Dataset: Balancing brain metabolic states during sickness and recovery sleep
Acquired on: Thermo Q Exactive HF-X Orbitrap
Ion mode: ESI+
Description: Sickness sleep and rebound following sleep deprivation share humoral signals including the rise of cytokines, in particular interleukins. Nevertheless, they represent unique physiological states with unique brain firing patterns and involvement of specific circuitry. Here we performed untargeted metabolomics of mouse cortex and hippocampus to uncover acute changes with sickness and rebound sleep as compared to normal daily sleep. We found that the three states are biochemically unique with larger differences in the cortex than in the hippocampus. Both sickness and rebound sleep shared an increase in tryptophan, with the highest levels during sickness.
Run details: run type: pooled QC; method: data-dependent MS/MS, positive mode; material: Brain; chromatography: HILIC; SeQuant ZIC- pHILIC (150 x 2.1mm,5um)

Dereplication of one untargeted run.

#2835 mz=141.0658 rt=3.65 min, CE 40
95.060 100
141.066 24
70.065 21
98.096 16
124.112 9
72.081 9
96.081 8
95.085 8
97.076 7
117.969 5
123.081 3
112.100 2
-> Likely formula C6H8N2O2 ([M+H]+, ion C6H9N2O2+).
Peak assignments: m/z 70.065 C4H8N+ loss of C2HNO2; m/z 95.060 C5H7N2+ loss of CH2O2; m/z 97.076 C5H9N2+ loss of CO2; m/z 141.066 C6H9N2O2+ precursor
Structure candidates for C6H8N2O2 [M+H]+, most likely first: Methylimidazoleacetic acid, Cn1cnc(CC(=O)O)c1, p=0.37; none of these, p=0.63

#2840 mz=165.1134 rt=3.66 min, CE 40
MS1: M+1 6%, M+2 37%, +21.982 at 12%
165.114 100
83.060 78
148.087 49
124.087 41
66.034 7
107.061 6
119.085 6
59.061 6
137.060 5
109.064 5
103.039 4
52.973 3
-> The ion is C8H13N4+.
Peak assignments: m/z 59.061 C2H7N2+ loss of C6H6N2; m/z 66.034 C4H4N+ loss of C4H9N3; m/z 83.060 C4H7N2+ loss of C4H6N2; m/z 107.061 C6H7N2+ loss of C2H6N2; m/z 124.087 C6H10N3+ loss of C2H3N; m/z 148.087 C8H10N3+ loss of NH3; m/z 165.114 C8H13N4+ precursor

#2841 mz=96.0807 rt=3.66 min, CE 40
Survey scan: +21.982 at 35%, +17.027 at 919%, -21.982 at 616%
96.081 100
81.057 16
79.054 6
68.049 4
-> Likely formula C6H9N ([M+H]+, ion C6H10N+).
Peak assignments: m/z 68.049 C4H6N+ loss of C2H4; m/z 79.054 C6H7+ loss of NH3; m/z 96.081 C6H10N+ precursor
Structure candidates for C6H9N [M+H]+, most likely first: 2,5-Dimethyl-1H-pyrrole, Cc1ccc(C)[nH]1, p=0.29; 2,4-dimethyl-1H-pyrrole, Cc1c[nH]c(C)c1, p=0.06; 2,3-dimethyl-1H-pyrrole, Cc1cc[nH]c1C, p=0.05; 3,4-dimethyl-1H-pyrrole, Cc1c[nH]cc1C, p=0.03; none of these, p=0.57

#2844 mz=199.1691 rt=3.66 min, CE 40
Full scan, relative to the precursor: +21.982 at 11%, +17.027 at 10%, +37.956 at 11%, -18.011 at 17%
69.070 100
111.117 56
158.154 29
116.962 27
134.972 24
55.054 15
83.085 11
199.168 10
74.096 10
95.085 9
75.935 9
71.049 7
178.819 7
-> The ion is C12H23O2+.
Peak assignments: m/z 55.054 C4H7+ loss of C8H16O2; m/z 69.070 C5H9+ loss of C7H14O2; m/z 71.049 C4H7O+ loss of C8H16O; m/z 83.085 C6H11+ loss of C6H12O2; m/z 95.085 C7H11+ loss of C5H12O2; m/z 111.117 C8H15+ loss of C4H8O2; m/z 199.168 C12H23O2+ precursor

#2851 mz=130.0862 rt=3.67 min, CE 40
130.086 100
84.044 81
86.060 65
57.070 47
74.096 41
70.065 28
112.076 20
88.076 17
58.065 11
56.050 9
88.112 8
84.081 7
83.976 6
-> Likely formula C6H11NO2 ([M+H]+, ion C6H12NO2+).
Peak assignments: m/z 56.050 C3H6N+ loss of C3H6O2; m/z 57.070 C4H9+ loss of C2H3NO2; m/z 58.065 C3H8N+ loss of C3H4O2; m/z 70.065 C4H8N+ loss of C2H4O2; m/z 74.096 C4H12N+ loss of C2O2; m/z 84.044 C4H6NO+ loss of C2H6O; m/z 84.081 C5H10N+ loss of CH2O2; m/z 86.060 C4H8NO+ loss of C2H4O; m/z 88.076 C4H10NO+ loss of C2H2O; m/z 112.076 C6H10NO+ loss of H2O; m/z 130.086 C6H12NO2+ precursor

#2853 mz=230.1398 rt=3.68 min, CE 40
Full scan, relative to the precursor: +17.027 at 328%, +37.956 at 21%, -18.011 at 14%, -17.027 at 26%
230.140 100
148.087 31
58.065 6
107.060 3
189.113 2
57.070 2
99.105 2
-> The ion is C12H16N5+.
Peak assignments: m/z 57.070 C4H9+ loss of C8H7N5; m/z 58.065 C3H8N+ loss of C9H8N4; m/z 107.060 C6H7N2+ loss of C6H9N3; m/z 148.087 C8H10N3+ loss of C4H6N2; m/z 189.113 C10H13N4+ loss of C2H3N; m/z 230.140 C12H16N5+ precursor

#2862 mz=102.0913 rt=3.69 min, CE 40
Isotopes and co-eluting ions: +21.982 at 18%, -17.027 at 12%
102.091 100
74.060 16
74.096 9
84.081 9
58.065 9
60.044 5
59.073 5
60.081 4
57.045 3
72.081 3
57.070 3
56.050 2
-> The ion is C5H12NO+. Likely class: Carboxylic acids and derivatives.
Peak assignments: m/z 56.050 C3H6N+ loss of C2H6O; m/z 57.070 C4H9+ loss of CH3NO; m/z 58.065 C3H8N+ loss of C2H4O; m/z 60.044 C2H6NO+ loss of C3H6; m/z 60.081 C3H10N+ loss of C2H2O; m/z 72.081 C4H10N+ loss of CH2O; m/z 74.060 C3H8NO+ loss of C2H4; m/z 74.096 C4H12N+ loss of CO; m/z 84.081 C5H10N+ loss of H2O; m/z 102.091 C5H12NO+ precursor

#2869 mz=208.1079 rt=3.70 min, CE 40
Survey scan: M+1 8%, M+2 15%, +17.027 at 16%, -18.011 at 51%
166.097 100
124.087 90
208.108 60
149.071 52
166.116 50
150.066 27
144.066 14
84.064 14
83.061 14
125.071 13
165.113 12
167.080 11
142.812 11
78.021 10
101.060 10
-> The ion is C10H14N3O2+.
Peak assignments: m/z 78.021 C4H2N2+•; m/z 83.061 C4H7N2+ loss of C6H7NO2; m/z 101.060 C5H9O2+ loss of C5H5N3; m/z 124.087 C6H10N3+ loss of C4H4O2; m/z 125.071 C6H9N2O+ loss of C4H5NO; m/z 149.071 C8H9N2O+ loss of C2H5NO; m/z 150.066 C7H8N3O+ loss of C3H6O; m/z 166.097 C8H12N3O+ loss of C2H2O; m/z 208.108 C10H14N3O2+ precursor

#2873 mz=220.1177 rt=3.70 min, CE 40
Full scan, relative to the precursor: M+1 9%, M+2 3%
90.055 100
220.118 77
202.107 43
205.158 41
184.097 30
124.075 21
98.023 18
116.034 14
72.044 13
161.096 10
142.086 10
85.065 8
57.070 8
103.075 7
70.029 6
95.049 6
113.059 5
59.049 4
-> Level 2: pantothenic acid | C9H17NO5 | [M+H]+ | CC(C)(CO)C(O)C(=O)NCCC(=O)O.
Peak assignments: m/z 59.049 C3H7O+ loss of C6H11NO4; m/z 70.029 C3H4NO+ loss of C6H14O4; m/z 72.044 C3H6NO+ loss of C6H12O4; m/z 85.065 C5H9O+ loss of C4H9NO4; m/z 90.055 C3H8NO2+ loss of C6H10O3; m/z 95.049 C6H7O+ loss of C3H11NO4; m/z 98.023 C4H4NO2+ loss of C5H14O3; m/z 103.075 C5H11O2+ (piece *C(O)C(C)(C)CO); m/z 113.059 C6H9O2+ loss of C3H9NO3; m/z 116.034 C4H6NO3+ (piece *C(=O)NCCC(=O)O); m/z 124.075 C7H10NO+ loss of C2H8O4; m/z 142.086 C7H12NO2+ loss of C2H6O3; m/z 184.097 C9H14NO3+ loss of 2 H2O; m/z 202.107 C9H16NO4+ loss of H2O; m/z 220.118 C9H18NO5+ precursor

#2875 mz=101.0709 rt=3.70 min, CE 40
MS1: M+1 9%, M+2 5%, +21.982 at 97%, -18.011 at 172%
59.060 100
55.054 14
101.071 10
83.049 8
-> Likely formula C4H8N2O ([M+H]+, ion C4H9N2O+).
Peak assignments: m/z 59.060 C2H7N2+ loss of C2H2O; m/z 101.071 C4H9N2O+ precursor

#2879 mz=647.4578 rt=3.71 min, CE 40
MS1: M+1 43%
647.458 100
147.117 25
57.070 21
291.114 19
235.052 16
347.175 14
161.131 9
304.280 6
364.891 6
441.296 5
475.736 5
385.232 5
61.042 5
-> Likely formula C42H63O3P ([M+H]+, ion C42H64O3P+). Likely class: Benzene and substituted derivatives.
Peak assignments: m/z 57.070 C4H9+; m/z 147.117 C11H15+; m/z 235.052 C12H12O3P+; m/z 291.114 C16H20O3P+; m/z 647.458 C42H64O3P+ precursor
Structure candidates for C42H63O3P [M+H]+, most likely first: Irgafos 168, CC(C)(C)c1ccc(OP(Oc2ccc(C(C)(C)C)cc2C(C)(C)C)Oc2ccc(C(C)(C)C)cc2C(C)(C)C)c(C(C)(C)C)c1, p=0.30; tris(3,5-ditert-butylphenyl) phosphite, CC(C)(C)c1cc(OP(Oc2cc(C(C)(C)C)cc(C(C)(C)C)c2)Oc2cc(C(C)(C)C)cc(C(C)(C)C)c2)cc(C(C)(C)C)c1, p=0.07; none of these, p=0.63

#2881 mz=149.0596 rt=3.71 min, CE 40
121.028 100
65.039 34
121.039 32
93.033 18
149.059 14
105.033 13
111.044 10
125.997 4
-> The ion is C9H9O2+.
Peak assignments: m/z 65.039 C5H5+ loss of C4H4O2; m/z 93.033 C6H5O+ loss of C3H4O; m/z 105.033 C7H5O+ loss of C2H4O; m/z 111.044 C6H7O2+ loss of C3H2; m/z 121.028 C7H5O2+ loss of C2H4; m/z 149.059 C9H9O2+ precursor
Structure candidates for C9H10O3 [M+H-H2O]+, most likely first: Ethyl salicylate, CCOC(=O)c1ccccc1O, p=0.20; 2-Ethoxybenzoic acid, CCOc1ccccc1C(=O)O, p=0.03; none of these, p=0.77

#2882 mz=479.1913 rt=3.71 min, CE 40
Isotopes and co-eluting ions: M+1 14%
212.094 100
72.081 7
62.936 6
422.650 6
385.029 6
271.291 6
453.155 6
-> No annotation.

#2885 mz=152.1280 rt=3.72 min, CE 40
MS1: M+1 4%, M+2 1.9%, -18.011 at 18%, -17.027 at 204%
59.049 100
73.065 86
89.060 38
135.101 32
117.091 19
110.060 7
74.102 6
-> Likely formula C6H14O3 ([M+NH4]+, ion C6H18NO3+).
Peak assignments: m/z 59.049 C3H7O+ loss of C3H11NO2; m/z 73.065 C4H9O+ loss of C2H9NO2; m/z 89.060 C4H9O2+ loss of C2H9NO; m/z 117.091 C6H13O2+ loss of H2O + NH3; m/z 135.101 C6H15O3+ loss of NH3

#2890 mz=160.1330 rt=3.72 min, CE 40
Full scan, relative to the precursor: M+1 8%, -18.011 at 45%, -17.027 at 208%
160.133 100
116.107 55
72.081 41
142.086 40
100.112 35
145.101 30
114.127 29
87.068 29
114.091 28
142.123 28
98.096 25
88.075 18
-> The ion is C8H18NO2+.
Peak assignments: m/z 72.081 C4H10N+ loss of C4H8O2; m/z 88.075 C4H10NO+ loss of C4H8O; m/z 98.096 C6H12N+ loss of C2H6O2; m/z 100.112 C6H14N+ loss of C2H4O2; m/z 114.091 C6H12NO+ loss of C2H6O; m/z 114.127 C7H16N+ loss of CH2O2; m/z 116.107 C6H14NO+ loss of C2H4O; m/z 142.123 C8H16NO+ loss of H2O; m/z 160.133 C8H18NO2+ precursor

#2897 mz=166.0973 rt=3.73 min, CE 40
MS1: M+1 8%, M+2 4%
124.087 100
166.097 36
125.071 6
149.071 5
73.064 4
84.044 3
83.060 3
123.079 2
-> The ion is C8H12N3O+.
Peak assignments: m/z 124.087 C6H10N3+ loss of C2H2O; m/z 125.071 C6H9N2O+ loss of C2H3N; m/z 149.071 C8H9N2O+ loss of NH3; m/z 166.097 C8H12N3O+ precursor

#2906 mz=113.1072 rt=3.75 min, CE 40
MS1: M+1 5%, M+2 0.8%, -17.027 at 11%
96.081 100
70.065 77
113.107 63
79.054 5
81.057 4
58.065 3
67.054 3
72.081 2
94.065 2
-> Likely formula C6H12N2 ([M+H]+, ion C6H13N2+).
Peak assignments: m/z 70.065 C4H8N+ loss of C2H5N; m/z 96.081 C6H10N+ loss of NH3; m/z 113.107 C6H13N2+ precursor

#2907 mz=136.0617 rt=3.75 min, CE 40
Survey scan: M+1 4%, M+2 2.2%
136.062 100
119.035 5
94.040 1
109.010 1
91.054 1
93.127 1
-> The ion is C5H6N5+.
Peak assignments: m/z 94.040 C4H4N3+ loss of CH2N2; m/z 119.035 C5H3N4+ loss of NH3; m/z 136.062 C5H6N5+ precursor

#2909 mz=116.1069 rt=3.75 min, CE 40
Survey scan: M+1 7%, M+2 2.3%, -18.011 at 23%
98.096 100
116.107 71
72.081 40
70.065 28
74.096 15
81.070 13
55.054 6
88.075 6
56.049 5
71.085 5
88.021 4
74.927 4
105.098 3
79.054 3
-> The ion is C6H14NO+.
Peak assignments: m/z 55.054 C4H7+ loss of C2H7NO; m/z 56.049 C3H6N+ loss of C3H8O; m/z 70.065 C4H8N+ loss of C2H6O; m/z 71.085 C5H11+ loss of CH3NO; m/z 72.081 C4H10N+ loss of C2H4O; m/z 74.096 C4H12N+ loss of C2H2O; m/z 81.070 C6H9+ loss of H2O + NH3; m/z 88.075 C4H10NO+ loss of C2H4; m/z 98.096 C6H12N+ loss of H2O; m/z 116.107 C6H14NO+ precursor

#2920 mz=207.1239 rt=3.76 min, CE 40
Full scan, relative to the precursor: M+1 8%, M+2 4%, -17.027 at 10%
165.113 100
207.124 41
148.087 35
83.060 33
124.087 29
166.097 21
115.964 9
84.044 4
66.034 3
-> The ion is C10H15N4O+.
Peak assignments: m/z 83.060 C4H7N2+ loss of C6H8N2O; m/z 124.087 C6H10N3+ loss of C4H5NO; m/z 148.087 C8H10N3+ loss of C2H5NO; m/z 165.113 C8H13N4+ loss of C2H2O; m/z 166.097 C8H12N3O+ loss of C2H3N; m/z 207.124 C10H15N4O+ precursor

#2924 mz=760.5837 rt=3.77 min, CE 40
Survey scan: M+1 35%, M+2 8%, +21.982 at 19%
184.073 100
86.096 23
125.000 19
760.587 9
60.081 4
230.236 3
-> phosphatidylcholine; PC 34:1; C42H82NO8P; [M+H]+.
Peak assignments: m/z 60.081 C3H10N+; m/z 86.096 C5H12N+; m/z 125.000 C2H6O4P+; m/z 184.073 C5H15NO4P+; m/z 760.587 C42H83NO8P+ precursor

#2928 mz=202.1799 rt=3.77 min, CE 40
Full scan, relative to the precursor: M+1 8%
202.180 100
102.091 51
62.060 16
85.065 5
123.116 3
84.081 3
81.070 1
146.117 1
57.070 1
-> [M+H]+ of 4-Hydroxy-1-(2-hydroxyethyl)-2,2,6,6-tetramethylpiperidine (C11H23NO2); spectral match. CC1(C)CC(O)CC(C)(C)N1CCO.
Peak assignments: m/z 62.060 C2H8NO+ loss of C9H16O; m/z 81.070 C6H9+ loss of C5H15NO2; m/z 84.081 C5H10N+ tetrahydropyridinium (piperidine type); m/z 85.065 C5H9O+ loss of C6H15NO; m/z 102.091 C5H12NO+ loss of C6H12O; m/z 123.116 C9H15+ loss of C2H9NO2; m/z 146.117 C7H16NO2+ loss of C4H8; m/z 202.180 C11H24NO2+ precursor

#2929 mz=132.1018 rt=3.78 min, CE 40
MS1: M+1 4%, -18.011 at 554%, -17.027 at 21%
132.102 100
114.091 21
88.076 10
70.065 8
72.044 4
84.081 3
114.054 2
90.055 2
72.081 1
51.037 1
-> The ion is C6H14NO2+.
Peak assignments: m/z 70.065 C4H8N+ loss of C2H6O2; m/z 72.044 C3H6NO+ loss of C3H8O; m/z 72.081 C4H10N+ loss of C2H4O2; m/z 84.081 C5H10N+ loss of CH4O2; m/z 88.076 C4H10NO+ loss of C2H4O; m/z 90.055 C3H8NO2+ loss of C3H6; m/z 114.091 C6H12NO+ loss of H2O; m/z 132.102 C6H14NO2+ precursor

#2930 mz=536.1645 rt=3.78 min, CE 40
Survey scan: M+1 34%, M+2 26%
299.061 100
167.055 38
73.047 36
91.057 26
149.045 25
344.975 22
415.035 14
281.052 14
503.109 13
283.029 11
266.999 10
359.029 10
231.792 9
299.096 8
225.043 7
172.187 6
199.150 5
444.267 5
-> Unassigned.

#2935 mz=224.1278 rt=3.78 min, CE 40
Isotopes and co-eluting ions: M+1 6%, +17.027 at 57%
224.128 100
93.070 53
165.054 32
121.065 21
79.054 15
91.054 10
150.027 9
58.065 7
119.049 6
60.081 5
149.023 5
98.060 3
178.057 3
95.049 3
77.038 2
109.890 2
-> The ion is C12H18NO3+.
Peak assignments: m/z 58.065 C3H8N+ loss of C9H10O3; m/z 60.081 C3H10N+ loss of C9H8O3; m/z 77.038 C6H5+ loss of C6H13NO3; m/z 79.054 C6H7+ loss of C6H11NO3; m/z 91.054 C7H7+ loss of C5H11NO3; m/z 93.070 C7H9+ loss of C5H9NO3; m/z 95.049 C6H7O+ loss of C6H11NO2; m/z 98.060 C5H8NO+ loss of C7H10O2; m/z 119.049 C8H7O+ loss of C4H11NO2; m/z 121.065 C8H9O+ loss of C4H9NO2; m/z 165.054 C9H9O3+ loss of C3H9N; m/z 224.128 C12H18NO3+ precursor
Structure candidates for C12H18NO3 [M]+, most likely first: tyrosine betaine, C[N+](C)(C)C(Cc1ccc(O)cc1)C(=O)O, p=0.10; C[N+](C)(C)CC(OC(=O)O)c1ccccc1 (in silico), p=0.05; none of these, p=0.85

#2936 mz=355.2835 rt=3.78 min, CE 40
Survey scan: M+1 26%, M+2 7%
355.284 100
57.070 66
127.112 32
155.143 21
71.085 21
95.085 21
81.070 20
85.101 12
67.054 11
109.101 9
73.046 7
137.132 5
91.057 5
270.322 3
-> The ion is C21H39O4+. May be an in-source fragment.
Peak assignments: m/z 57.070 C4H9+; m/z 67.054 C5H7+; m/z 71.085 C5H11+; m/z 81.070 C6H9+; m/z 85.101 C6H13+; m/z 95.085 C7H11+; m/z 109.101 C8H13+; m/z 127.112 C8H15O+; m/z 137.132 C10H17+; m/z 155.143 C10H19O+; m/z 355.284 C21H39O4+ precursor

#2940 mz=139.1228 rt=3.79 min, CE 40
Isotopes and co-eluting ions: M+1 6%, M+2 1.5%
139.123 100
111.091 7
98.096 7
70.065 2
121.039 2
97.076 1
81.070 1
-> The ion is C8H15N2+.
Peak assignments: m/z 70.065 C4H8N+ loss of C4H7N; m/z 81.070 C6H9+ loss of C2H6N2; m/z 97.076 C5H9N2+ loss of C3H6; m/z 98.096 C6H12N+ loss of C2H3N; m/z 111.091 C6H11N2+ loss of C2H4; m/z 139.123 C8H15N2+ precursor

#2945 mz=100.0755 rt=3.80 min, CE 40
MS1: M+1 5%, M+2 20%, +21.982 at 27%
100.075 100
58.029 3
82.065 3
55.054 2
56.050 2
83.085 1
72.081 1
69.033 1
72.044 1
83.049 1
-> The ion is C5H10NO+.
Peak assignments: m/z 55.054 C4H7+ loss of CH3NO; m/z 56.050 C3H6N+ loss of C2H4O; m/z 58.029 C2H4NO+ loss of C3H6; m/z 69.033 C4H5O+ loss of CH5N; m/z 72.044 C3H6NO+ loss of C2H4; m/z 72.081 C4H10N+ loss of CO; m/z 82.065 C5H8N+ loss of H2O; m/z 83.049 C5H7O+ loss of NH3; m/z 100.075 C5H10NO+ precursor

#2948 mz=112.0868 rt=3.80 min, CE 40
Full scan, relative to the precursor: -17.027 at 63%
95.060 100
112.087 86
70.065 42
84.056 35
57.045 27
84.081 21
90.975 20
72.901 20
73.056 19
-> Likely formula C5H9N3 ([M+H]+, ion C5H10N3+).
Peak assignments: m/z 57.045 C2H5N2+ loss of C3H5N; m/z 70.065 C4H8N+ loss of CH2N2; m/z 84.056 C3H6N3+ loss of C2H4; m/z 95.060 C5H7N2+ loss of NH3; m/z 112.087 C5H10N3+ precursor
Structure candidates for C5H9N3 [M+H]+, most likely first: Histamine, NCCc1c[nH]cn1, p=0.16; 2,5-dihydropyrrole-1-carboximidamide, N=C(N)N1CC=CC1, p=0.04; none of these, p=0.80
